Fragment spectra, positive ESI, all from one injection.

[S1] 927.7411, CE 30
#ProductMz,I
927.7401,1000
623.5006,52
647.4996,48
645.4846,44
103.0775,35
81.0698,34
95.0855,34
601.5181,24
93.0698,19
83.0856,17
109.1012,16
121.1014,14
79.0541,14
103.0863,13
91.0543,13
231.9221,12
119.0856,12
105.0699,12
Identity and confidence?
C59H100NaO6+; most likely C59H100O6 as [M+Na]+. No structure assigned. Likely class: Glycerolipids. (p = 0.94). Observed at 593 s.
Peaks:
79.0541: C6H7+
81.0698: C6H9+
83.0856: C6H11+
91.0543: C7H7+
93.0698: C7H9+
95.0855: C7H11+
105.0699: C8H9+
109.1012: C8H13+
119.0856: C9H11+
121.1014: C9H13+
623.5006: C39H68NaO4+
645.4846: C41H66NaO4+
647.4996: C41H68NaO4+
927.7401: C59H100NaO6+ precursor

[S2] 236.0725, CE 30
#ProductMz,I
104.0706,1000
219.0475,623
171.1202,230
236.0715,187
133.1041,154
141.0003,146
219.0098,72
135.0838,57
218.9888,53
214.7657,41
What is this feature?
Unassigned. Observed at 494 s.

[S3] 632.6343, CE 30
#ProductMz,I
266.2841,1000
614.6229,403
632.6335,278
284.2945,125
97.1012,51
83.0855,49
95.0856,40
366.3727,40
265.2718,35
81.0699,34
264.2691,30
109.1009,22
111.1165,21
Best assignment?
Level 3: related to Cer 42:1;O2, with -H2O (-18.0106 Da). Ion formula C42H82NO2+. Treat the relationship as a lead only. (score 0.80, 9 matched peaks). Observed at 453 s.
Peaks:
95.0856: C7H11+
97.1012: C7H13+
109.1009: C8H13+
111.1165: C8H15+
266.2841: C18H36N+
284.2945: C18H38NO+
366.3727: C24H48NO+
614.6229: C42H80NO+
632.6335: C42H82NO2+ precursor

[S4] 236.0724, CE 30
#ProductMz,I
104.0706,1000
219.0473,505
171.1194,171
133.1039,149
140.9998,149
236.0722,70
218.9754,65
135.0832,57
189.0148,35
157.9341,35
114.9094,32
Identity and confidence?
Unknown. Observed at 420 s.

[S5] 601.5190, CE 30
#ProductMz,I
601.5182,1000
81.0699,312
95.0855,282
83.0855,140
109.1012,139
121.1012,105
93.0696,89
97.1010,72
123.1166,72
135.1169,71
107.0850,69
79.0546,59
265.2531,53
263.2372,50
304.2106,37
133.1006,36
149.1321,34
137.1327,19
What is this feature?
The ion is C39H69O4+. Likely class: Glycerolipids. (p = 1.00). Observed at 576 s.
Peaks:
79.0546: C6H7+
81.0699: C6H9+
83.0855: C6H11+
93.0696: C7H9+
95.0855: C7H11+
97.1010: C7H13+
107.0850: C8H11+
109.1012: C8H13+
121.1012: C9H13+
123.1166: C9H15+
133.1006: C10H13+
135.1169: C10H15+
137.1327: C10H17+
149.1321: C11H17+
263.2372: C18H31O+
265.2531: C18H33O+
601.5182: C39H69O4+ precursor

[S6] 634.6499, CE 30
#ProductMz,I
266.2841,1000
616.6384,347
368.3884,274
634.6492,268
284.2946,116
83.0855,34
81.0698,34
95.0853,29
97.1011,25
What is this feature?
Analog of Cer 42:0;O2; mass difference -18.0106, -H2O. That gives C42H84NO2+. The link is tentative. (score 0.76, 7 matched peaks). Observed at 492 s.
Peaks:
95.0853: C7H11+
97.1011: C7H13+
266.2841: C18H36N+
284.2946: C18H38NO+
368.3884: C24H50NO+
616.6384: C42H82NO+
634.6492: C42H84NO2+ precursor

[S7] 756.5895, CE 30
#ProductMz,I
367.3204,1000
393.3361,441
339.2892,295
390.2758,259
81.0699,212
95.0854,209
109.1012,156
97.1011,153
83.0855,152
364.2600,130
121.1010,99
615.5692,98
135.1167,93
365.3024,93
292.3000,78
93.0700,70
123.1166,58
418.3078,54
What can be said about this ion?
C43H83NO7P+; most likely C43H82NO7P as [M+H]+. No structure assigned. Likely class: Glycerophospholipids. (p = 0.92). Observed at 394 s.
Peaks:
81.0699: C6H9+
83.0855: C6H11+
93.0700: C7H9+
95.0854: C7H11+
97.1011: C7H13+
109.1012: C8H13+
121.1010: C9H13+
123.1166: C9H15+
135.1167: C10H15+
292.3000: C20H38N+
339.2892: C21H39O3+
364.2600: C18H39NO4P+
367.3204: C23H43O3+
390.2758: C20H41NO4P+
393.3361: C25H45O3+
418.3078: C22H45NO4P+
615.5692: C41H75O3+

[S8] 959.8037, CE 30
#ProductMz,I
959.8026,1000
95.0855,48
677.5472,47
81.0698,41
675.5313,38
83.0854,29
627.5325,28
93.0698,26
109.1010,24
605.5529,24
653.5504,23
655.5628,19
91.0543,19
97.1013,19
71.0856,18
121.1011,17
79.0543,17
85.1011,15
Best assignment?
Best ion formula, uncertain: C61H108NaO6+. Observed at 656 s.
Peaks:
71.0856: C5H11+
79.0543: C6H7+
81.0698: C6H9+
83.0854: C6H11+
85.1011: C6H13+
91.0543: C7H7+
93.0698: C7H9+
95.0855: C7H11+
97.1013: C7H13+
109.1010: C8H13+
121.1011: C9H13+
627.5325: C39H72NaO4+
653.5504: C43H73O4+
655.5628: C41H76NaO4+
675.5313: C43H72NaO4+
677.5472: C43H74NaO4+
959.8026: C61H108NaO6+ precursor

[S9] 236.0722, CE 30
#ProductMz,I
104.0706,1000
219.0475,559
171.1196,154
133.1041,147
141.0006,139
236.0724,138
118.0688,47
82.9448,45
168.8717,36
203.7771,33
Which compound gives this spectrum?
No annotation. Observed at 466 s.

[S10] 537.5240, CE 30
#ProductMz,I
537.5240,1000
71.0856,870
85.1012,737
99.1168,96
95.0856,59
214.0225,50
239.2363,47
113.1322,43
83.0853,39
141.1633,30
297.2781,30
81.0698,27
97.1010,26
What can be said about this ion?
The ion is best explained as C35H69O3+. Observed at 675 s.
Peaks:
71.0856: C5H11+
83.0853: C6H11+
85.1012: C6H13+
95.0856: C7H11+
99.1168: C7H15+
113.1322: C8H17+
239.2363: C16H31O+
537.5240: C35H69O3+ precursor

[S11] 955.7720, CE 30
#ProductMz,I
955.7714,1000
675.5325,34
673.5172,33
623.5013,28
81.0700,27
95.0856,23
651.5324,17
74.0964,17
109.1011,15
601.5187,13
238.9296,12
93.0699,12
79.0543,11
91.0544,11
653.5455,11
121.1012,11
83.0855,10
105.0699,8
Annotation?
C61H104NaO6+; most likely C61H104O6 as [M+Na]+. No structure assigned. Likely class: Glycerolipids. (p = 0.90). Observed at 612 s.
Peaks:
79.0543: C6H7+
81.0700: C6H9+
83.0855: C6H11+
91.0544: C7H7+
93.0699: C7H9+
95.0856: C7H11+
105.0699: C8H9+
109.1011: C8H13+
121.1012: C9H13+
601.5187: C39H69O4+
623.5013: C39H68NaO4+
651.5324: C41H72NaO4+
675.5325: C43H72NaO4+
955.7714: C61H104NaO6+ precursor

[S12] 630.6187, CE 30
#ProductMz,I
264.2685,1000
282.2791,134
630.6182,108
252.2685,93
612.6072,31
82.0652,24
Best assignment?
The ion is C42H80NO2+. Likely class: Sphingolipids. (p = 1.00). Observed at 448 s.
Peaks:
252.2685: C17H34N+
264.2685: C18H34N+
282.2791: C18H36NO+
630.6182: C42H80NO2+ precursor

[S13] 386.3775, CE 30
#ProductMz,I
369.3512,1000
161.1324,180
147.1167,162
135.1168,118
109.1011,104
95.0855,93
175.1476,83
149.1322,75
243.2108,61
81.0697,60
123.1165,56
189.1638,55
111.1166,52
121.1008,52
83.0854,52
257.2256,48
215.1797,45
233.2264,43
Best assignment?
The ion is C27H48N+. Likely class: Steroids and steroid derivatives. (p = 1.00). Observed at 695 s.
Peaks:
81.0697: C6H9+
83.0854: C6H11+
95.0855: C7H11+
109.1011: C8H13+
111.1166: C8H15+
121.1008: C9H13+
123.1165: C9H15+
135.1168: C10H15+
147.1167: C11H15+
149.1322: C11H17+
161.1324: C12H17+
175.1476: C13H19+
189.1638: C14H21+
215.1797: C16H23+
233.2264: C17H29+
243.2108: C18H27+
257.2256: C19H29+
369.3512: C27H45+

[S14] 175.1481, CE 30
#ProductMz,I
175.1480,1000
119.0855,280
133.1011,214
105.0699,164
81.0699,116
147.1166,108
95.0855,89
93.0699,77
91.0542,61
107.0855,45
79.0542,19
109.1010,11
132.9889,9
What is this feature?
The ion is C13H19+. (p = 1.00). Observed at 696 s.
Peaks:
79.0542: C6H7+
81.0699: C6H9+
91.0542: C7H7+
93.0699: C7H9+
95.0855: C7H11+
105.0699: C8H9+
107.0855: C8H11+
109.1010: C8H13+
119.0855: C9H11+
133.1011: C10H13+
147.1166: C11H15+
175.1480: C13H19+ precursor

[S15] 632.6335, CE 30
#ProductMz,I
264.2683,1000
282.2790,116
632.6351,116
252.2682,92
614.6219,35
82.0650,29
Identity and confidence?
Lipid: Cer 18:1;O2/24:0 (C42H83NO3, [M+H-H2O]+). Observed at 487 s.
Peaks:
252.2682: C17H34N+
264.2683: C18H34N+
282.2790: C18H36NO+
632.6351: C42H82NO2+ precursor

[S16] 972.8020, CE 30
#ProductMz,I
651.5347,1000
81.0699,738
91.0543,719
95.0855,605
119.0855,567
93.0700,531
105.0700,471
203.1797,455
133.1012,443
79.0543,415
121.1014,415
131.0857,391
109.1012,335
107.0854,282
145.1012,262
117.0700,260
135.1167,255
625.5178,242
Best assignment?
triacylglycerol; TG 60:10; C63H102O6; [M+NH4]+. Observed at 584 s.
Peaks:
79.0543: C6H7+
81.0699: C6H9+
91.0543: C7H7+
93.0700: C7H9+
95.0855: C7H11+
105.0700: C8H9+
107.0854: C8H11+
109.1012: C8H13+
117.0700: C9H9+
119.0855: C9H11+
121.1014: C9H13+
131.0857: C10H11+
133.1012: C10H13+
135.1167: C10H15+
145.1012: C11H13+
203.1797: C15H23+
625.5178: C41H69O4+
651.5347: C43H71O4+

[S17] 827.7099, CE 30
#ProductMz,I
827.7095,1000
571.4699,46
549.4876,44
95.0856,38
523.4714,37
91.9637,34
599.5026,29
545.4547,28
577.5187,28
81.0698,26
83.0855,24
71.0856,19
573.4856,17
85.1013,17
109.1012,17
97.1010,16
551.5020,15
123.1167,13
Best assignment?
C51H96NaO6+; most likely C51H96O6 as [M+Na]+. No structure assigned. Likely class: Glycerolipids. (p = 0.92). Observed at 618 s.
Peaks:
71.0856: C5H11+
81.0698: C6H9+
83.0855: C6H11+
85.1013: C6H13+
95.0856: C7H11+
97.1010: C7H13+
109.1012: C8H13+
123.1167: C9H15+
523.4714: C33H63O4+
545.4547: C33H62NaO4+
549.4876: C35H65O4+
571.4699: C35H64NaO4+
573.4856: C35H66NaO4+
577.5187: C37H69O4+
599.5026: C37H68NaO4+
827.7095: C51H96NaO6+ precursor

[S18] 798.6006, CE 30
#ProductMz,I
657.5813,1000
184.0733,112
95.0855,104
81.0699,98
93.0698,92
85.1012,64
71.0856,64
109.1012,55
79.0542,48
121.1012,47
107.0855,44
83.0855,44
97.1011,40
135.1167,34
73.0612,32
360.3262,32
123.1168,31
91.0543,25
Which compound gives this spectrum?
The ion is C45H85NO8P+. Likely class: Glycerophospholipids. (p = 1.00). Observed at 392 s.
Peaks:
71.0856: C5H11+
79.0542: C6H7+
81.0699: C6H9+
83.0855: C6H11+
85.1012: C6H13+
93.0698: C7H9+
95.0855: C7H11+
107.0855: C8H11+
109.1012: C8H13+
121.1012: C9H13+
184.0733: C5H15NO4P+
657.5813: C43H77O4+

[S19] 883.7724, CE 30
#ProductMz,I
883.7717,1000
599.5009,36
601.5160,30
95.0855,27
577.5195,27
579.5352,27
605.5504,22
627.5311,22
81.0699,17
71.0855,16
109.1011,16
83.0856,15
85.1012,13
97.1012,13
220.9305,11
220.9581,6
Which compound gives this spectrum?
C55H104NaO6+; most likely C55H104O6 as [M+Na]+. No structure assigned. Likely class: Glycerolipids. (p = 0.94). Observed at 669 s.
Peaks:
71.0855: C5H11+
81.0699: C6H9+
83.0856: C6H11+
85.1012: C6H13+
95.0855: C7H11+
97.1012: C7H13+
109.1011: C8H13+
577.5195: C37H69O4+
579.5352: C37H71O4+
599.5009: C37H68NaO4+
601.5160: C37H70NaO4+
605.5504: C39H73O4+
627.5311: C39H72NaO4+
883.7717: C55H104NaO6+ precursor

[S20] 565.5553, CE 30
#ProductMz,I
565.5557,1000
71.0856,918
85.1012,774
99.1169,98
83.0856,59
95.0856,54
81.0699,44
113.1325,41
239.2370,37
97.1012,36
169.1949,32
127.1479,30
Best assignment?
Formula only (level 4): ion C37H73O3+; adduct uncertain. Observed at 697 s.
Peaks:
71.0856: C5H11+
81.0699: C6H9+
83.0856: C6H11+
85.1012: C6H13+
95.0856: C7H11+
99.1169: C7H15+
113.1325: C8H17+
239.2370: C16H31O+
565.5557: C37H73O3+ precursor

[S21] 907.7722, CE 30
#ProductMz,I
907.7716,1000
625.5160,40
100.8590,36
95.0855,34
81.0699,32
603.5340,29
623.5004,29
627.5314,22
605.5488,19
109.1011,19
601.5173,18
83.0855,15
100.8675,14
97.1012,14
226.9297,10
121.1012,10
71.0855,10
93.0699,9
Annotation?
C57H104NaO6+; most likely C57H104O6 as [M+Na]+. No structure assigned. Likely class: Glycerolipids. (p = 0.95). Observed at 648 s.
Peaks:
71.0855: C5H11+
81.0699: C6H9+
83.0855: C6H11+
93.0699: C7H9+
95.0855: C7H11+
97.1012: C7H13+
109.1011: C8H13+
121.1012: C9H13+
603.5340: C39H71O4+
623.5004: C39H68NaO4+
625.5160: C39H70NaO4+
627.5314: C39H72NaO4+
907.7716: C57H104NaO6+ precursor

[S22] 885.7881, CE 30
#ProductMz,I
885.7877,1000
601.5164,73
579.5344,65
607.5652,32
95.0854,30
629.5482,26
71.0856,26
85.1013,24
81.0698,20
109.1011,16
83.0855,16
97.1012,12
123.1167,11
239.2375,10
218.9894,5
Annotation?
Best ion formula, uncertain: C55H106NaO6+. Observed at 688 s.
Peaks:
71.0856: C5H11+
81.0698: C6H9+
83.0855: C6H11+
85.1013: C6H13+
95.0854: C7H11+
97.1012: C7H13+
109.1011: C8H13+
123.1167: C9H15+
239.2375: C16H31O+
579.5344: C37H71O4+
601.5164: C37H70NaO4+
629.5482: C39H74NaO4+
885.7877: C55H106NaO6+ precursor

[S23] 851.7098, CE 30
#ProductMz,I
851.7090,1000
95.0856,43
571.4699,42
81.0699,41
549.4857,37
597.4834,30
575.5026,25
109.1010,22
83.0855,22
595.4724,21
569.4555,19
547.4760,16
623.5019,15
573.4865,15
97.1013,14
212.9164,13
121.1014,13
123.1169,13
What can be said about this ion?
C53H96NaO6+; most likely C53H96O6 as [M+Na]+. No structure assigned. Likely class: Glycerolipids. (p = 0.95). Observed at 596 s.
Peaks:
81.0699: C6H9+
83.0855: C6H11+
95.0856: C7H11+
97.1013: C7H13+
109.1010: C8H13+
121.1014: C9H13+
123.1169: C9H15+
549.4857: C33H66NaO4+
571.4699: C35H64NaO4+
575.5026: C37H67O4+
623.5019: C39H68NaO4+
851.7090: C53H96NaO6+ precursor

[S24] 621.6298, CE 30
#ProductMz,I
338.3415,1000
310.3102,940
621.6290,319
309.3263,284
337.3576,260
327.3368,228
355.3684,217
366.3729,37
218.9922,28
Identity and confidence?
C40H81N2O2+; most likely C40H80N2O2 as [M+H]+. No structure assigned. (p = 0.99). Observed at 465 s.
Possible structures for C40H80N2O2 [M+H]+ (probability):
0.21 CCCCCCCCCCCCCCCCCCCC(=O)NCCNC(=O)CCCCCCCCCCCCCCCCC (in silico)
0.79 none of these
Peaks:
309.3263: C20H41N2+
310.3102: C20H40NO+
327.3368: C20H43N2O+
337.3576: C22H45N2+
338.3415: C22H44NO+
355.3684: C22H47N2O+
621.6290: C40H81N2O2+ precursor

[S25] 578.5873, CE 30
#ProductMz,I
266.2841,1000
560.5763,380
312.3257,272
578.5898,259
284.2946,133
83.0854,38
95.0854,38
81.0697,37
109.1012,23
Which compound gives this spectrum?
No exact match. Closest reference: Cer 38:0;O2 ([M+H]+ 596.5976), shifted by -18.0106 (-H2O). Ion formula C38H76NO2+. Suggests water lost: an anhydro form, or an in-source dehydration ion of the same compound. The scaffold is a hypothesis. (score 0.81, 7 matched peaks). Observed at 414 s.
Peaks:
95.0854: C7H11+
109.1012: C8H13+
266.2841: C18H36N+
284.2946: C18H38NO+
312.3257: C20H42NO+
560.5763: C38H74NO+
578.5898: C38H76NO2+ precursor

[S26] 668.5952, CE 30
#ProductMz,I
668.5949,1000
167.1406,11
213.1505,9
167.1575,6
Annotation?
Lipid Cer 42:3;O2 (C42H79NO3, [M+Na]+); chains and positions are not fixed. This ion alone may not settle the call. (p = 0.92). Observed at 417 s.
Peaks:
167.1406: C9H20NaO+
213.1505: C15H19N+•
668.5949: C42H79NNaO3+ precursor

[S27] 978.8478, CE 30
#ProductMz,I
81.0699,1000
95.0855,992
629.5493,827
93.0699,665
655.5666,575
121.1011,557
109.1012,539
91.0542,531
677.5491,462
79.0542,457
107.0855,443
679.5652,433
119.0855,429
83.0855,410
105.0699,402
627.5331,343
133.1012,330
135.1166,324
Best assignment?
The ion is C63H112NO6+. Likely class: Glycerolipids. (p = 1.00). Observed at 641 s.
Peaks:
79.0542: C6H7+
81.0699: C6H9+
83.0855: C6H11+
91.0542: C7H7+
93.0699: C7H9+
95.0855: C7H11+
105.0699: C8H9+
107.0855: C8H11+
109.1012: C8H13+
119.0855: C9H11+
121.1011: C9H13+
133.1012: C10H13+
135.1166: C10H15+
627.5331: C41H71O4+
629.5493: C41H73O4+
655.5666: C43H75O4+
677.5491: C45H73O4+
679.5652: C45H75O4+

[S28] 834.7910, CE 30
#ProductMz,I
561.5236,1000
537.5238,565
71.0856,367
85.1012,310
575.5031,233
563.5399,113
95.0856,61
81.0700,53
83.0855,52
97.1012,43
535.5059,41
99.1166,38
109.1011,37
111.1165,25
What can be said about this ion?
C53H104NO5+; most likely C53H100O5 as [M+NH4]+. No structure assigned. Likely class: Glycerolipids. (p = 0.99). Observed at 656 s.
Peaks:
71.0856: C5H11+
81.0700: C6H9+
83.0855: C6H11+
85.1012: C6H13+
95.0856: C7H11+
97.1012: C7H13+
537.5238: C35H69O3+
561.5236: C37H69O3+
563.5399: C37H71O3+

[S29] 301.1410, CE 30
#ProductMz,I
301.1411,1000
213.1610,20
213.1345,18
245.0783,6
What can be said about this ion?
The ion is C16H22NaO4+. (p = 0.92). Observed at 683 s.
Possible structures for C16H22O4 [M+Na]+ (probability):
0.30 Dibutyl phthalate, CCCCOC(=O)c1ccccc1C(=O)OCCCC
0.70 none of these
Peaks:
245.0783: C12H14NaO4+
301.1411: C16H22NaO4+ precursor

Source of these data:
Source: Homo sapiens
Mass spectrometer: Thermo Q Exactive HF hybrid Orbitrap
This injection: material: iPSC-derived cardiomyocytes; method: reversed phase C18, positive mode; time: 12 days; treatment: fatty acid supplementation; mass range: lowmz; genotype: wild type
Dataset: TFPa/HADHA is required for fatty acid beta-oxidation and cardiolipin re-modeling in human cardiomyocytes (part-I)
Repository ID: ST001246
